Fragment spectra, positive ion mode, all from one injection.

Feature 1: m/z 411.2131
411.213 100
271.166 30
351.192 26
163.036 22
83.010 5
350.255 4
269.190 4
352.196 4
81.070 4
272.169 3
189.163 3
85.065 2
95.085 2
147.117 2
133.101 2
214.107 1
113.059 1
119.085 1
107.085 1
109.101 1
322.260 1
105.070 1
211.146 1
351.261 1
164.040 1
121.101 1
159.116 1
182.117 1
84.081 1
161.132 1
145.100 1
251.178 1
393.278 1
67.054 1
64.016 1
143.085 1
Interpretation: C23H32NaO5+; most likely C23H32O5 as [M+Na]+. No structure assigned. tR 374 s.
Assigned peaks: m/z 411.213 precursor | m/z 351.192 C21H28NaO3+ (C2H4O2 lost) | m/z 271.166 C16H24NaO2+ | m/z 269.190 C19H25O+ | m/z 189.163 C14H21+ | m/z 163.036 C7H8NaO3+ | m/z 147.117 C11H15+ | m/z 133.101 C10H13+ | m/z 119.085 C9H11+ | m/z 113.059 C6H9O2+ | m/z 109.101 C8H13+ | m/z 107.085 C8H11+ | m/z 105.070 C8H9+ | m/z 95.085 C7H11+ | m/z 85.065 C5H9O+ | m/z 83.010 C2H4NaO2+ | m/z 81.070 C6H9+
Chance of each structure for C23H32O5 [M+Na]+: Tricycloalternarene b, CC(=O)OCC(C)=CCCC(C)C1=CCC2(C)OC3=C(CC12)C(=O)C(O)CC3 0.11 | none of these 0.89

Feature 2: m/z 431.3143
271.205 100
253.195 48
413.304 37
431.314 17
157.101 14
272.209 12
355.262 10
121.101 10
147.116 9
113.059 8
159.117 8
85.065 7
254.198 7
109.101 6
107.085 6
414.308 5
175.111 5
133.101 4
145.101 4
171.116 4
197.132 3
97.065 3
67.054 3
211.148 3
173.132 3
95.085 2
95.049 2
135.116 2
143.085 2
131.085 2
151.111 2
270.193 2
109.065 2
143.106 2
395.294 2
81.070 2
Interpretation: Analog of diosgenin (CC1CCC2(OC1)OC1CC3C4CC=C5CC(O)CCC5(C)C4CCC3(C)C1C2C); mass difference +15.9949, +O. Ion C27H43O4+, neutral C27H42O4. Likely change: an extra oxygen (hydroxylated or oxidized form). The link is tentative. tR 378 s.
Assigned peaks: m/z 431.314 precursor | m/z 271.205 C19H27O+ | m/z 253.195 C19H25+ | m/z 211.148 C16H19+ | m/z 197.132 C15H17+ | m/z 175.111 C12H15O+ | m/z 173.132 C13H17+ | m/z 171.116 C13H15+ | m/z 159.117 C12H15+ | m/z 157.101 C12H13+ | m/z 151.111 C10H15O+ | m/z 147.116 C11H15+ | m/z 145.101 C11H13+ | m/z 143.085 C11H11+ | m/z 135.116 C10H15+ | m/z 133.101 C10H13+ | m/z 131.085 C10H11+ | m/z 109.101 C8H13+ | m/z 109.065 C7H9O+ | m/z 107.085 C8H11+ | m/z 97.065 C6H9O+ | m/z 95.085 C7H11+ | m/z 95.049 C6H7O+ | m/z 81.070 C6H9+

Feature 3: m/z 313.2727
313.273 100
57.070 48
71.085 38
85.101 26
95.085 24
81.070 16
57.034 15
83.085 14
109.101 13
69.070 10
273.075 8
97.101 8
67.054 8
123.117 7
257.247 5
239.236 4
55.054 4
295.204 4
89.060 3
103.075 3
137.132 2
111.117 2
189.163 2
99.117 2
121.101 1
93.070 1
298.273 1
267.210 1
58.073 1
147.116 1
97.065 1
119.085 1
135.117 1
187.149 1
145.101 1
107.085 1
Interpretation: Ion formula C19H37O3+; adduct and structure open. May be an in-source fragment. tR 381 s.
Assigned peaks: m/z 313.273 precursor | m/z 257.247 C16H33O2+ (C3H4O lost) | m/z 239.236 C16H31O+ (C3H6O2 lost) | m/z 137.132 C10H17+ | m/z 123.117 C9H15+ | m/z 111.117 C8H15+ | m/z 109.101 C8H13+ | m/z 103.075 C5H11O2+ | m/z 97.101 C7H13+ | m/z 95.085 C7H11+ | m/z 85.101 C6H13+ | m/z 83.085 C6H11+ | m/z 81.070 C6H9+ | m/z 71.085 C5H11+ | m/z 69.070 C5H9+ | m/z 67.054 C5H7+ | m/z 57.070 C4H9+ | m/z 57.034 C3H5O+ | m/z 55.054 C4H7+

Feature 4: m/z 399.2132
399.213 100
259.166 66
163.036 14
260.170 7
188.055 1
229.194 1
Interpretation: Ion formula C22H32NaO5+; adduct and structure open. tR 374 s.
Assigned peaks: m/z 399.213 precursor | m/z 259.166 C15H24NaO2+ | m/z 163.036 C7H8NaO3+

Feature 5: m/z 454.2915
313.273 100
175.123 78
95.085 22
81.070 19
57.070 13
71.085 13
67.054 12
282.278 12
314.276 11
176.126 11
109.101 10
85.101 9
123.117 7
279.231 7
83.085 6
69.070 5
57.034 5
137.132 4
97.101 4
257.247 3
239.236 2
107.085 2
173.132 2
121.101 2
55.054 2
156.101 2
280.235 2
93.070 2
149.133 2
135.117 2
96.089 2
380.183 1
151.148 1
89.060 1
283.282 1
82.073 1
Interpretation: Fragments are those of a lysophosphatidylethanolamine. Mass fits LPE 16:0, C21H44NO7P, as [M+H]+. tR 378 s.
Assigned peaks: m/z 313.273 C19H37O3+ | m/z 282.278 C18H36NO+ | m/z 279.231 C18H31O2+ | m/z 123.117 C9H15+ | m/z 109.101 C8H13+ | m/z 95.085 C7H11+ | m/z 85.101 C6H13+ | m/z 83.085 C6H11+ | m/z 81.070 C6H9+ | m/z 71.085 C5H11+ | m/z 69.070 C5H9+ | m/z 67.054 C5H7+ | m/z 57.070 C4H9+ | m/z 57.034 C3H5O+

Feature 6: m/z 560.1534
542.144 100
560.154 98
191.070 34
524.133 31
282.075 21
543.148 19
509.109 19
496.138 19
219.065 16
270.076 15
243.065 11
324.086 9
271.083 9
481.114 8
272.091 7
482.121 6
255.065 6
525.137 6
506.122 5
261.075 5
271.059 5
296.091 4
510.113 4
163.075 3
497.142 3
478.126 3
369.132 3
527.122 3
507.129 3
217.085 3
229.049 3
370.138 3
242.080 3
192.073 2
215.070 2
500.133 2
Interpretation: Ion formula C30H26NO10+; adduct and structure open. tR 375 s.
Assigned peaks: m/z 560.154 precursor | m/z 542.144 C30H24NO9+ (H2O lost) | m/z 524.133 C30H22NO8+ (2 H2O lost) | m/z 509.109 C29H19NO8+• | m/z 506.122 C30H20NO7+ (3 H2O lost) | m/z 496.138 C29H22NO7+ (CH2O2 + H2O lost) | m/z 324.086 C18H14NO5+ | m/z 296.091 C17H14NO4+ | m/z 282.075 C16H12NO4+ | m/z 272.091 C15H14NO4+ | m/z 271.059 C15H11O5+ | m/z 270.076 C15H12NO4+ | m/z 261.075 C14H13O5+ | m/z 255.065 C15H11O4+ | m/z 243.065 C14H11O4+ | m/z 219.065 C12H11O4+ | m/z 191.070 C11H11O3+

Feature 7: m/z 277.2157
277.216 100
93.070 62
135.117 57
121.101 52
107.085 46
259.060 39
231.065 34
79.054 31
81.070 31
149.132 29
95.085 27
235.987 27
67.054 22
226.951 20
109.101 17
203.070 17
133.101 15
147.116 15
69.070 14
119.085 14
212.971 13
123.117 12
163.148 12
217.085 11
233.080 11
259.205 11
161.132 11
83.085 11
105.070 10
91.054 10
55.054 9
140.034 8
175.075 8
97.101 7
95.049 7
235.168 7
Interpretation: Ion formula C18H29O2+; adduct and structure open. Class: Fatty Acyls. tR 376 s.
Assigned peaks: m/z 277.216 precursor | m/z 259.205 C18H27O+ (H2O lost) | m/z 235.168 C15H23O2+ (C3H6 lost) | m/z 163.148 C12H19+ | m/z 161.132 C12H17+ | m/z 149.132 C11H17+ | m/z 147.116 C11H15+ | m/z 135.117 C10H15+ | m/z 133.101 C10H13+ | m/z 123.117 C9H15+ | m/z 119.085 C9H11+ | m/z 109.101 C8H13+ | m/z 107.085 C8H11+ | m/z 105.070 C8H9+ | m/z 97.101 C7H13+ | m/z 95.085 C7H11+ | m/z 95.049 C6H7O+ | m/z 93.070 C7H9+ | m/z 91.054 C7H7+ | m/z 83.085 C6H11+ | m/z 81.070 C6H9+ | m/z 79.054 C6H7+ | m/z 69.070 C5H9+ | m/z 67.054 C5H7+ | m/z 55.054 C4H7+

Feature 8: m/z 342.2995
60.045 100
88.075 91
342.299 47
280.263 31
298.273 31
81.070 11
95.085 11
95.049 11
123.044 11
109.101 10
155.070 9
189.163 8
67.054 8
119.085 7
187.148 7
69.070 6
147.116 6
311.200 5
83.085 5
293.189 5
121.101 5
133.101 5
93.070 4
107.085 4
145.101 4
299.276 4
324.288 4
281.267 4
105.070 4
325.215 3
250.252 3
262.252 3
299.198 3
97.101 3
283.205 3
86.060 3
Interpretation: Best ion formula, uncertain: C20H40NO3+. tR 370 s.
Assigned peaks: m/z 342.299 precursor | m/z 324.288 C20H38NO2+ (H2O lost) | m/z 298.273 C18H36NO2+ (C2H4O lost) | m/z 280.263 C18H34NO+ (C2H6O2 lost) | m/z 187.148 C14H19+ | m/z 155.070 C8H11O3+ | m/z 147.116 C11H15+ | m/z 145.101 C11H13+ | m/z 133.101 C10H13+ | m/z 123.044 C7H7O2+ | m/z 119.085 C9H11+ | m/z 109.101 C8H13+ | m/z 107.085 C8H11+ | m/z 95.085 C7H11+ | m/z 95.049 C6H7O+ | m/z 93.070 C7H9+ | m/z 88.075 C4H10NO+ | m/z 83.085 C6H11+ | m/z 81.070 C6H9+ | m/z 69.070 C5H9+ | m/z 67.054 C5H7+ | m/z 60.045 C2H6NO+

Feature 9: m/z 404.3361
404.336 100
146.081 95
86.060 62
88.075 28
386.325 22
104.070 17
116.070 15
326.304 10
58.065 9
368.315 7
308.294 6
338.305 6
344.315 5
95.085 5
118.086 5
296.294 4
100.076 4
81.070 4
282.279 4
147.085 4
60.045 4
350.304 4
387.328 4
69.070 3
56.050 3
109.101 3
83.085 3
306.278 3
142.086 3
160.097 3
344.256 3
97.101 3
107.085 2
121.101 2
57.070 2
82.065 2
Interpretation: Ion formula C22H46NO5+; adduct and structure open. tR 380 s.
Assigned peaks: m/z 404.336 precursor | m/z 386.325 C22H44NO4+ (H2O lost) | m/z 368.315 C22H42NO3+ (2 H2O lost) | m/z 344.315 C20H42NO3+ (C2H4O2 lost) | m/z 338.305 C21H40NO2+ (CH6O3 lost) | m/z 326.304 C20H40NO2+ (C2H6O3 lost) | m/z 308.294 C20H38NO+ (C2H8O4 lost) | m/z 296.294 C19H38NO+ | m/z 282.279 C18H36NO+ | m/z 146.081 C6H12NO3+ | m/z 118.086 C5H12NO2+ | m/z 116.070 C5H10NO2+ | m/z 104.070 C4H10NO2+ | m/z 100.076 C5H10NO+ | m/z 95.085 C7H11+ | m/z 88.075 C4H10NO+ | m/z 86.060 C4H8NO+ | m/z 81.070 C6H9+ | m/z 60.045 C2H6NO+ | m/z 58.065 C3H8N+

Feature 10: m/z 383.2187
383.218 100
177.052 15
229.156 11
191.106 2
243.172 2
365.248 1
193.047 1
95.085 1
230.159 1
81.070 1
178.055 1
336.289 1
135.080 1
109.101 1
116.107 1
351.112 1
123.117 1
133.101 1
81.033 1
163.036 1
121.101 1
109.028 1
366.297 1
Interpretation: C22H32NaO4+; most likely C22H32O4 as [M+Na]+. No structure assigned. tR 376 s.
Assigned peaks: m/z 383.218 precursor | m/z 243.172 C15H24NaO+ | m/z 229.156 C14H22NaO+ | m/z 193.047 C8H10NaO4+ | m/z 191.106 C12H15O2+ | m/z 177.052 C8H10NaO3+ | m/z 135.080 C9H11O+ | m/z 133.101 C10H13+ | m/z 123.117 C9H15+ | m/z 109.101 C8H13+ | m/z 95.085 C7H11+ | m/z 81.070 C6H9+
Chance of each structure for C22H32O4 [M+Na]+: Guignardone Y, COC1CC(O)C2=C(CC3C(C(C)=CCC=C(C)C)CCC3(C)O2)C1=O 0.06 | Tricycloalternarene 10b, COC1CCC2=C(CC3C(C(C)CCC=C(C)CO)=CCC3(C)O2)C1=O 0.04 | none of these 0.90

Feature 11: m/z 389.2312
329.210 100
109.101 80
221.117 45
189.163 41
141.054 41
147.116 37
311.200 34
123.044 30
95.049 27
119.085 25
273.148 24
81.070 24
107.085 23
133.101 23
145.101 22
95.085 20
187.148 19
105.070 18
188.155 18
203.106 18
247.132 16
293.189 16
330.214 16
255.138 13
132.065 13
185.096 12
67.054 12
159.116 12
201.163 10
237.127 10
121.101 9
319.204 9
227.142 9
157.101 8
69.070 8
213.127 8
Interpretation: Ion formula C23H33O5+; adduct and structure open. Class: Prenol lipids. tR 373 s.
Assigned peaks: m/z 329.210 C21H29O3+ (C2H4O2 lost) | m/z 311.200 C21H27O2+ (C2H6O3 lost) | m/z 293.189 C21H25O+ (C2H8O4 lost) | m/z 273.148 C17H21O3+ | m/z 255.138 C17H19O2+ | m/z 247.132 C15H19O3+ | m/z 227.142 C16H19O+ | m/z 221.117 C13H17O3+ | m/z 213.127 C15H17O+ | m/z 203.106 C13H15O2+ | m/z 201.163 C15H21+ | m/z 189.163 C14H21+ | m/z 188.155 C14H20+• | m/z 187.148 C14H19+ | m/z 185.096 C13H13O+ | m/z 159.116 C12H15+ | m/z 157.101 C12H13+ | m/z 147.116 C11H15+ | m/z 145.101 C11H13+ | m/z 141.054 C7H9O3+ | m/z 133.101 C10H13+ | m/z 123.044 C7H7O2+ | m/z 119.085 C9H11+ | m/z 109.101 C8H13+ | m/z 107.085 C8H11+ | m/z 105.070 C8H9+ | m/z 95.085 C7H11+ | m/z 95.049 C6H7O+ | m/z 81.070 C6H9+ | m/z 69.070 C5H9+ | m/z 67.054 C5H7+

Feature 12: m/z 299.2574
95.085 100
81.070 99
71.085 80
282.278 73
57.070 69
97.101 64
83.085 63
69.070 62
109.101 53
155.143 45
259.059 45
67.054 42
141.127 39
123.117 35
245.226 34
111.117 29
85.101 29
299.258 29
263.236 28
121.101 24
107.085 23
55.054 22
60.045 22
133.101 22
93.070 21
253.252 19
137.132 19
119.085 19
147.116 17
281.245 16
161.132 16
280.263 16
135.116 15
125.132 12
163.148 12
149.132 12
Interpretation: Ion formula C18H35O3+; adduct and structure open. tR 376 s.
Assigned peaks: m/z 299.258 precursor | m/z 263.236 C18H31O+ (2 H2O lost) | m/z 253.252 C17H33O+ (CH2O2 lost) | m/z 245.226 C18H29+ (3 H2O lost) | m/z 163.148 C12H19+ | m/z 161.132 C12H17+ | m/z 155.143 C10H19O+ | m/z 149.132 C11H17+ | m/z 147.116 C11H15+ | m/z 141.127 C9H17O+ | m/z 137.132 C10H17+ | m/z 135.116 C10H15+ | m/z 133.101 C10H13+ | m/z 125.132 C9H17+ | m/z 123.117 C9H15+ | m/z 119.085 C9H11+ | m/z 111.117 C8H15+ | m/z 109.101 C8H13+ | m/z 107.085 C8H11+ | m/z 97.101 C7H13+ | m/z 95.085 C7H11+ | m/z 93.070 C7H9+ | m/z 85.101 C6H13+ | m/z 83.085 C6H11+ | m/z 81.070 C6H9+ | m/z 71.085 C5H11+ | m/z 69.070 C5H9+ | m/z 67.054 C5H7+ | m/z 57.070 C4H9+ | m/z 55.054 C4H7+

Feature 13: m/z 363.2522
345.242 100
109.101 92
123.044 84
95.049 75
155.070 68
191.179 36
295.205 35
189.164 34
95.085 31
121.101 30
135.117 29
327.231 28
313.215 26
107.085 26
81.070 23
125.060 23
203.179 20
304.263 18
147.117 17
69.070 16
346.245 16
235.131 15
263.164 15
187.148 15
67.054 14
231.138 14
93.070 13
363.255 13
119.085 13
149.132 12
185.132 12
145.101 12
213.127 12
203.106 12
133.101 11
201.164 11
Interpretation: Ion formula C22H35O4+; adduct and structure open. Class: Prenol lipids. tR 380 s.
Assigned peaks: m/z 363.255 precursor | m/z 345.242 C22H33O3+ (H2O lost) | m/z 327.231 C22H31O2+ (2 H2O lost) | m/z 313.215 C21H29O2+ (CH6O2 lost) | m/z 295.205 C21H27O+ (CH8O3 lost) | m/z 263.164 C16H23O3+ | m/z 231.138 C15H19O2+ | m/z 203.179 C15H23+ | m/z 203.106 C13H15O2+ | m/z 201.164 C15H21+ | m/z 191.179 C14H23+ | m/z 189.164 C14H21+ | m/z 187.148 C14H19+ | m/z 185.132 C14H17+ | m/z 155.070 C8H11O3+ | m/z 149.132 C11H17+ | m/z 147.117 C11H15+ | m/z 145.101 C11H13+ | m/z 135.117 C10H15+ | m/z 133.101 C10H13+ | m/z 125.060 C7H9O2+ | m/z 123.044 C7H7O2+ | m/z 119.085 C9H11+ | m/z 109.101 C8H13+ | m/z 107.085 C8H11+ | m/z 95.085 C7H11+ | m/z 95.049 C6H7O+ | m/z 93.070 C7H9+ | m/z 81.070 C6H9+ | m/z 69.070 C5H9+ | m/z 67.054 C5H7+

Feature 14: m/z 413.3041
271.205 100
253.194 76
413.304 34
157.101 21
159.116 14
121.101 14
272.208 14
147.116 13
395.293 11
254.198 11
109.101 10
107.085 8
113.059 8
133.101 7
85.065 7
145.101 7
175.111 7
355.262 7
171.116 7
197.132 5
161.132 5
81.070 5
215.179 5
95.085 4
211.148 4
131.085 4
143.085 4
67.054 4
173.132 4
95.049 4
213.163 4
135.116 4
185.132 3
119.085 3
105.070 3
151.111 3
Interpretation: Ion formula C27H41O3+; adduct and structure open. tR 377 s.
Assigned peaks: m/z 413.304 precursor | m/z 395.293 C27H39O2+ (H2O lost) | m/z 355.262 C24H35O2+ (C3H6O lost) | m/z 271.205 C19H27O+ | m/z 253.194 C19H25+ | m/z 215.179 C16H23+ | m/z 211.148 C16H19+ | m/z 197.132 C15H17+ | m/z 175.111 C12H15O+ | m/z 171.116 C13H15+ | m/z 161.132 C12H17+ | m/z 159.116 C12H15+ | m/z 157.101 C12H13+ | m/z 147.116 C11H15+ | m/z 145.101 C11H13+ | m/z 143.085 C11H11+ | m/z 133.101 C10H13+ | m/z 131.085 C10H11+ | m/z 113.059 C6H9O2+ | m/z 109.101 C8H13+ | m/z 107.085 C8H11+ | m/z 95.085 C7H11+ | m/z 85.065 C5H9O+ | m/z 81.070 C6H9+ | m/z 67.054 C5H7+

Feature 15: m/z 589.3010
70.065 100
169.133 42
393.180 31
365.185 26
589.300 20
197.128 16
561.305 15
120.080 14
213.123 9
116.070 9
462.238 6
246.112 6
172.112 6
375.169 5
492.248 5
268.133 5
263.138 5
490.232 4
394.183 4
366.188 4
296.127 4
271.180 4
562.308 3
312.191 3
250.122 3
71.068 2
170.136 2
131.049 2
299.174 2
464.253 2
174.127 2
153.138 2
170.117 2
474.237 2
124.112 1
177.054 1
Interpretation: C33H41N4O6+; most likely C33H40N4O6 as [M+H]+. No structure assigned. Class: Peptidomimetics. tR 371 s.
Assigned peaks: m/z 589.300 precursor | m/z 561.305 C32H41N4O5+ (CO lost) | m/z 492.248 C28H34N3O5+ (C5H7NO lost) | m/z 462.238 C27H32N3O4+ | m/z 393.180 C23H25N2O4+ | m/z 375.169 C23H23N2O3+ | m/z 365.185 C22H25N2O3+ | m/z 268.133 C17H18NO2+ | m/z 263.138 C14H19N2O3+ | m/z 246.112 C14H16NO3+ | m/z 213.123 C10H17N2O3+ | m/z 197.128 C10H17N2O2+ | m/z 172.112 C12H14N+ | m/z 169.133 C9H17N2O+ | m/z 120.080 C8H10N+ | m/z 116.070 C5H10NO2+ | m/z 70.065 C4H8N+
Chance of each structure for C33H40N4O6 [M+H]+: CC(C)C1NC(=O)C2CCCN2C(=O)C(Cc2ccccc2)NC(=O)C(Cc2ccccc2)OC(=O)C2CCCN2C1=O (in silico) 0.21 | none of these 0.79

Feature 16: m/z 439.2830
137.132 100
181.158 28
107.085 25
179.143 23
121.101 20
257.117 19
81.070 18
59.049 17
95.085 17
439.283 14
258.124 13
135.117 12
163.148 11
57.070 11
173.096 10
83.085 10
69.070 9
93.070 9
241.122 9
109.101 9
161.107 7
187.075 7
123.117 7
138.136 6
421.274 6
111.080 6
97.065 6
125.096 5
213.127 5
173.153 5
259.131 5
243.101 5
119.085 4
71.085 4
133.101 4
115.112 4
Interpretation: Ion formula C28H39O4+; adduct and structure open. tR 374 s.
Assigned peaks: m/z 439.283 precursor | m/z 258.124 C16H18O3+• | m/z 257.117 C16H17O3+ | m/z 243.101 C15H15O3+ | m/z 241.122 C16H17O2+ | m/z 213.127 C15H17O+ | m/z 187.075 C12H11O2+ | m/z 181.158 C12H21O+ | m/z 179.143 C12H19O+ | m/z 173.153 C10H21O2+ | m/z 173.096 C12H13O+ | m/z 163.148 C12H19+ | m/z 137.132 C10H17+ | m/z 135.117 C10H15+ | m/z 125.096 C8H13O+ | m/z 123.117 C9H15+ | m/z 119.085 C9H11+ | m/z 111.080 C7H11O+ | m/z 109.101 C8H13+ | m/z 107.085 C8H11+ | m/z 97.065 C6H9O+ | m/z 95.085 C7H11+ | m/z 93.070 C7H9+ | m/z 83.085 C6H11+ | m/z 81.070 C6H9+ | m/z 69.070 C5H9+ | m/z 59.049 C3H7O+ | m/z 57.070 C4H9+

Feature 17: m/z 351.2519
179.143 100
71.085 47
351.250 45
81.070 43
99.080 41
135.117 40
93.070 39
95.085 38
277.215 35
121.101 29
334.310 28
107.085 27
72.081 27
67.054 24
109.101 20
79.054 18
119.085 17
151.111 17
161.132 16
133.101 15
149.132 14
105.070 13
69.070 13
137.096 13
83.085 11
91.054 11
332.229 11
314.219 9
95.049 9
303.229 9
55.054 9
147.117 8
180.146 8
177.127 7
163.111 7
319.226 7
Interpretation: Ion formula C21H35O4+; adduct and structure open. tR 371 s.
Assigned peaks: m/z 351.250 precursor | m/z 319.226 C20H31O3+ (CH4O lost) | m/z 277.215 C18H29O2+ (C3H6O2 lost) | m/z 179.143 C12H19O+ | m/z 177.127 C12H17O+ | m/z 163.111 C11H15O+ | m/z 161.132 C12H17+ | m/z 151.111 C10H15O+ | m/z 149.132 C11H17+ | m/z 147.117 C11H15+ | m/z 137.096 C9H13O+ | m/z 135.117 C10H15+ | m/z 133.101 C10H13+ | m/z 119.085 C9H11+ | m/z 109.101 C8H13+ | m/z 107.085 C8H11+ | m/z 105.070 C8H9+ | m/z 99.080 C6H11O+ | m/z 95.085 C7H11+ | m/z 95.049 C6H7O+ | m/z 93.070 C7H9+ | m/z 91.054 C7H7+ | m/z 83.085 C6H11+ | m/z 81.070 C6H9+ | m/z 79.054 C6H7+ | m/z 71.085 C5H11+ | m/z 69.070 C5H9+ | m/z 67.054 C5H7+ | m/z 55.054 C4H7+

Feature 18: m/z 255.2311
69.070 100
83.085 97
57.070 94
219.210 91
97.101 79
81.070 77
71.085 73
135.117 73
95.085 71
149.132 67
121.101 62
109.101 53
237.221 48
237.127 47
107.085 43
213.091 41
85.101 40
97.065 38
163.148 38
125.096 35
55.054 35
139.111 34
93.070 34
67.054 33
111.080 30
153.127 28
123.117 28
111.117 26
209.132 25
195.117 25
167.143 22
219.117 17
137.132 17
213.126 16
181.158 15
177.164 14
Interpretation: Ion formula C16H31O2+; adduct and structure open. tR 381 s.
Assigned peaks: m/z 237.221 C16H29O+ (H2O lost) | m/z 219.210 C16H27+ (2 H2O lost) | m/z 181.158 C12H21O+ (C4H10O lost) | m/z 177.164 C13H21+ (C3H10O2 lost) | m/z 167.143 C11H19O+ (C5H12O lost) | m/z 153.127 C10H17O+ | m/z 139.111 C9H15O+ | m/z 137.132 C10H17+ | m/z 135.117 C10H15+ | m/z 125.096 C8H13O+ | m/z 123.117 C9H15+ | m/z 111.117 C8H15+ | m/z 111.080 C7H11O+ | m/z 109.101 C8H13+ | m/z 107.085 C8H11+ | m/z 97.101 C7H13+ | m/z 97.065 C6H9O+ | m/z 95.085 C7H11+ | m/z 93.070 C7H9+ | m/z 85.101 C6H13+ | m/z 83.085 C6H11+ | m/z 81.070 C6H9+ | m/z 71.085 C5H11+ | m/z 69.070 C5H9+ | m/z 67.054 C5H7+ | m/z 57.070 C4H9+ | m/z 55.054 C4H7+

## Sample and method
Organism: Alternaria
Mass spectrometer: Q Exactive
Sample: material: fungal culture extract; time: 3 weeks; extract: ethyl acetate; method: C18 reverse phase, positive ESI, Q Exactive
Project: Chemical and Genetic Fungal Diversity
Keywords: LCMS, ALTERNARIA
